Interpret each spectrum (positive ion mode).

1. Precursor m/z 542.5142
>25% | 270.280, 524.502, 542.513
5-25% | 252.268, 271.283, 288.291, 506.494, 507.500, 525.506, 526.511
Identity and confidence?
C33H68NO4+; most likely C33H67NO4 as [M+H]+. No structure assigned. RT = 12.7 min.
Fragment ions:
252.268 C17H34N+
506.494 C33H64NO2+
524.502 C33H66NO3+
542.513 C33H68NO4+ precursor

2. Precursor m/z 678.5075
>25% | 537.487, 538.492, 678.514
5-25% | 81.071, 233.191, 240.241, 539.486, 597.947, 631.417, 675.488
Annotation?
Lipid: PE 31:0 (C36H72NO8P, [M+H]+). RT = 13.6 min.
Fragment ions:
537.487 C34H65O4+
678.514 C36H73NO8P+ precursor

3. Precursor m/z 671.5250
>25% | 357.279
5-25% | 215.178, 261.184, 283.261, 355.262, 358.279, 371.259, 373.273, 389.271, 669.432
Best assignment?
The ion is C42H71O6+. RT = 12.5 min.
Fragment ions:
261.184 C17H25O2+
355.262 C24H35O2+
357.279 C24H37O2+
371.259 C24H35O3+
373.273 C24H37O3+

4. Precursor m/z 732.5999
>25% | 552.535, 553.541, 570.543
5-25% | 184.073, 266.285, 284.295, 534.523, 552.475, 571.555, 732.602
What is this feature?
C41H82NO9+; most likely C41H81NO9 as [M+H]+. No structure assigned. Likely class: Sphingolipids. RT = 12.4 min.
Fragment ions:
184.073 C9H12O4+•
266.285 C18H36N+
284.295 C18H38NO+
534.523 C35H68NO2+
552.535 C35H70NO3+
570.543 C35H72NO4+
732.602 C41H82NO9+ precursor

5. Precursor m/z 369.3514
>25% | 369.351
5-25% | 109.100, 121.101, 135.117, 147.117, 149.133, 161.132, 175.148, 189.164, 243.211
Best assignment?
The ion is C27H45+. Likely class: Steroids and steroid derivatives. RT = 13.3 min.
Fragment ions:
109.100 C8H13+
121.101 C9H13+
135.117 C10H15+
147.117 C11H15+
149.133 C11H17+
161.132 C12H17+
175.148 C13H19+
189.164 C14H21+
243.211 C18H27+
369.351 C27H45+ precursor

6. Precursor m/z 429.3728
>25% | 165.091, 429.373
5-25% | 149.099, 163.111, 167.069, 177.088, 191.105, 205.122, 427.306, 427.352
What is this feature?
The ion is C29H49O2+. RT = 13.3 min.
Fragment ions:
163.111 C11H15O+
165.091 C10H13O2+
205.122 C13H17O2+
429.373 C29H49O2+ precursor

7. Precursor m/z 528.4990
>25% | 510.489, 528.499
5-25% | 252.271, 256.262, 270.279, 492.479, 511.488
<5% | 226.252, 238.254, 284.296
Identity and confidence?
C32H66NO4+; most likely C32H65NO4 as [M+H]+. No structure assigned. RT = 12.4 min.
Fragment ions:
226.252 C15H32N+
256.262 C16H34NO+
270.279 C17H36NO+
510.489 C32H64NO3+
528.499 C32H66NO4+ precursor

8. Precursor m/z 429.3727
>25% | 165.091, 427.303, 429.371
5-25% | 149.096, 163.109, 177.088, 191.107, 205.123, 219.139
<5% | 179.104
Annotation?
The ion is C29H49O2+. RT = 13.4 min.
Fragment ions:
149.096 C10H13O+
165.091 C10H13O2+
191.107 C12H15O2+
205.123 C13H17O2+
429.371 C29H49O2+ precursor

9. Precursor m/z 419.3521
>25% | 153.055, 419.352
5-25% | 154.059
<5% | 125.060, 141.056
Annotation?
C27H47O3+; most likely C27H46O3 as [M+H]+. No structure assigned. RT = 12.5 min.
Candidates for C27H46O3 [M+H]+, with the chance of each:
CCCCCCCCCCCCCCCCCCCCC1=CC(=O)C=C(OC)C1=O (in silico), p=8%
COc1c(O)cc(O)cc1CCC(C)CCCC(C)CCCC(C)CCC=C(C)C, p=4%
other, p=88%
Fragment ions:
125.060 C7H9O2+
153.055 C8H9O3+
419.352 C27H47O3+ precursor

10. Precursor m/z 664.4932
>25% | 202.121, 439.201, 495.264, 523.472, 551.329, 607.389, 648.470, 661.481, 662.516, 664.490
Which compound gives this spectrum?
Fragments are those of a phosphatidylethanolamine. Mass fits PE 30:0, C35H70NO8P, as [M+H]+. Only the total of carbons and double bonds is known. RT = 13.6 min.
Fragment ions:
523.472 C33H63O4+
664.490 C35H71NO8P+ precursor

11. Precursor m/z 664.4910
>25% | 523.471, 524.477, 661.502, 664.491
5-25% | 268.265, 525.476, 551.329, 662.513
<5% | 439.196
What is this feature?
PE 30:0, C35H70NO8P, [M+H]+; phosphatidylethanolamine by its class-specific fragments. Sum composition; the individual chains are not resolved. RT = 12.6 min.
Fragment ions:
523.471 C33H63O4+
664.491 C35H71NO8P+ precursor

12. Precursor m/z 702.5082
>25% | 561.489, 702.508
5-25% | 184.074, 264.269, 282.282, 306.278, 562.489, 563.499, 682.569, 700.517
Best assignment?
The ion is C38H73NO8P+. Likely class: Glycerophospholipids. RT = 12.6 min.
Fragment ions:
264.269 C18H34N+
306.278 C20H36NO+
561.489 C36H65O4+
702.508 C38H73NO8P+ precursor

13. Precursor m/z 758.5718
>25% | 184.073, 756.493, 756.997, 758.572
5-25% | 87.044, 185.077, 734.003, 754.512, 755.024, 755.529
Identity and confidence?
Fragments are those of a phosphatidylcholine. Mass fits PC 34:2, C42H80NO8P, as [M+H]+. RT = 12.5 min.
Fragment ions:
87.044 C4H7O2+
184.073 C5H15NO4P+
758.572 C42H81NO8P+ precursor

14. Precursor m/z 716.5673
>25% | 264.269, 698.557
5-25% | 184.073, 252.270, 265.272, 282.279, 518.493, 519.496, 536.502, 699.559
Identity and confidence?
C40H78NO9+; most likely C40H77NO9 as [M+H]+. No structure assigned. RT = 12.3 min.
Fragment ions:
264.269 C18H34N+
282.279 C18H36NO+
518.493 C34H64NO2+
536.502 C34H66NO3+
698.557 C40H76NO8+

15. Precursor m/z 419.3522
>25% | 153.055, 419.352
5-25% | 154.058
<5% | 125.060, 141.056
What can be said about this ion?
C27H47O3+; most likely C27H46O3 as [M+H]+. No structure assigned. RT = 12.5 min.
Candidates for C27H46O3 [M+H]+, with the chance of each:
CCCCCCCCCCCCCCCCCCCCC1=CC(=O)C=C(OC)C1=O (in silico), p=8%
COc1c(O)cc(O)cc1CCC(C)CCCC(C)CCCC(C)CCC=C(C)C, p=4%
other, p=88%
Fragment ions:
125.060 C7H9O2+
153.055 C8H9O3+
419.352 C27H47O3+ precursor

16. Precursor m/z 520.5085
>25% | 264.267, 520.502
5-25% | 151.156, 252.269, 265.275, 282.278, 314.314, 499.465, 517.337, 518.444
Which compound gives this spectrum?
Fragments are those of a ceramide. Mass fits Cer 18:1;O2/16:0, C34H67NO3, as [M+H-H2O]+. RT = 13.9 min.
Fragment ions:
252.269 C17H34N+
282.278 C18H36NO+
520.502 C34H66NO2+ precursor

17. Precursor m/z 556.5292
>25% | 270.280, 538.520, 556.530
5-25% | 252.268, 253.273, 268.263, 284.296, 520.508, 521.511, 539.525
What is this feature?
C34H70NO4+; most likely C34H69NO4 as [M+H]+. No structure assigned. Likely class: Sphingolipids. RT = 13.0 min.
Fragment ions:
252.268 C17H34N+
268.263 C17H34NO+
270.280 C17H36NO+
520.508 C34H66NO2+
538.520 C34H68NO3+
556.530 C34H70NO4+ precursor

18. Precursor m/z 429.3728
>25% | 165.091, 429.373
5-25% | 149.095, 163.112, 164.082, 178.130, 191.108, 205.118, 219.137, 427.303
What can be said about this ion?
The ion is C29H49O2+. RT = 13.5 min.
Fragment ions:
149.095 C10H13O+
163.112 C11H15O+
165.091 C10H13O2+
219.137 C14H19O2+
429.373 C29H49O2+ precursor

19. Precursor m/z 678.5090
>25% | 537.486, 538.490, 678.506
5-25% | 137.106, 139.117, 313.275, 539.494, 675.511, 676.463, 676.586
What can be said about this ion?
Fragments are those of a phosphatidylethanolamine. Mass fits PE 31:0, C36H72NO8P, as [M+H]+. RT = 13.7 min.
Fragment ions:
537.486 C34H65O4+
678.506 C36H73NO8P+ precursor

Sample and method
Species: Mus musculus
Instrument: maXis
Preparation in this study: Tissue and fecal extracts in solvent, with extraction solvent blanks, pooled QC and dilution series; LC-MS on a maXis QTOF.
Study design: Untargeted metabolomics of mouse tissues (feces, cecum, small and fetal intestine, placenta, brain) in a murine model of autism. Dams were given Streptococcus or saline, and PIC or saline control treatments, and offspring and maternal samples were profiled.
Dataset: CalTech murine model autism study
Tags: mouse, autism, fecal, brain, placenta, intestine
